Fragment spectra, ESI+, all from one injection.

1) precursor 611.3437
strong (>30%): 344.1719 [C16H26NO7+] 468.2486 [C26H34N3O5+ (loss of C7H13NO2)] 469.2520 593.3323 [C33H45N4O6+ (loss of H2O)]
medium (5-30%): 180.1009 [C8H12N4O+•] 301.1530 [C14H23NO6+•] 329.1475 343.1636 [C16H25NO7+•] 345.1749 359.1604 [C19H23N2O5+] 466.2373 [C31H32NO3+ (loss of C2H15N3O4)] 470.2592 594.3354 595.3361 611.3442 [precursor]
weak (<5%): 289.1539 [C16H21N2O3+] 467.2404 486.2570
Assignment: Likely formula C33H46N4O7 ([M+H]+, ion C33H47N4O7+). Likely class: Tetrapyrroles and derivatives. Elutes at 241 s.
Structure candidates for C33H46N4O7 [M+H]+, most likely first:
CCC1C(C=C2NC(Cc3[nH]c(CC4NC(=O)C(C(C)O)=C4C)c(C)c3CCC(=O)O)=C(CCC(=O)O)C2C)NC(=O)C1C 0.06
CC=C1C(O)NC(Cc2[nH]c(C=c3[nH]c(=C(O)C4NC(=O)C(C)C4CC)c(C)c3CCC(=O)O)c(CCC(=O)O)c2C)C1C 0.06
none of these 0.88

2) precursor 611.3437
strong (>30%): 180.1006 [C8H12N4O+•] 344.1720 [C16H26NO7+] 468.2487 [C26H34N3O5+ (loss of C7H13NO2)] 469.2506 593.3336 [C33H45N4O6+ (loss of H2O)] 594.3348
medium (5-30%): 126.0905 129.1031 [C6H13N2O+] 181.1038 299.1445 [C22H19O+] 301.1562 [C20H19N3+•] 303.1684 305.1846 329.1524 343.1644 [C19H23N2O4+] 345.1764 359.1588 [C19H23N2O5+] 466.2285 467.2416 470.2378 486.2619 591.3169 595.3397 611.3468 [precursor]
weak (<5%): 124.0779 230.1135 [C9H16N3O4+] 360.1681 592.3242
Assignment: Likely formula C33H46N4O7 ([M+H]+, ion C33H47N4O7+). Likely class: Tetrapyrroles and derivatives. Elutes at 244 s.
Structure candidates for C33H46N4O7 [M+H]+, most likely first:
CCC1C(C=C2NC(Cc3[nH]c(CC4NC(=O)C(C(C)O)=C4C)c(C)c3CCC(=O)O)=C(CCC(=O)O)C2C)NC(=O)C1C 0.06
CC=C1C(O)NC(Cc2[nH]c(C=c3[nH]c(=C(O)C4NC(=O)C(C)C4CC)c(C)c3CCC(=O)O)c(CCC(=O)O)c2C)C1C 0.06
none of these 0.88

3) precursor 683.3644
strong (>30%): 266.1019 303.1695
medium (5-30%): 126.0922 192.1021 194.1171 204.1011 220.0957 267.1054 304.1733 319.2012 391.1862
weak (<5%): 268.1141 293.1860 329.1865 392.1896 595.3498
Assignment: No confident match or formula. Elutes at 278 s.

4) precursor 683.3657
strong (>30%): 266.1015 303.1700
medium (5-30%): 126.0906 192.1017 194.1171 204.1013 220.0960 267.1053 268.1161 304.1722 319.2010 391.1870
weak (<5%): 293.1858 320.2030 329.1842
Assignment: Not annotated. Elutes at 279 s.

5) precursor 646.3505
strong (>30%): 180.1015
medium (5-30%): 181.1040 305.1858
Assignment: Not annotated. Elutes at 293 s.

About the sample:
Organism: Homo sapiens
MS platform: maXis
Preparation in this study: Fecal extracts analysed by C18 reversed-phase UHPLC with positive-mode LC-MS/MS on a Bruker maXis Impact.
Sample: treatment: ketone supplementation with ketogenic diet; material: feces; time: post supplementation; method: C18 RP-UHPLC, positive mode, Bruker maXis Impact
Dataset: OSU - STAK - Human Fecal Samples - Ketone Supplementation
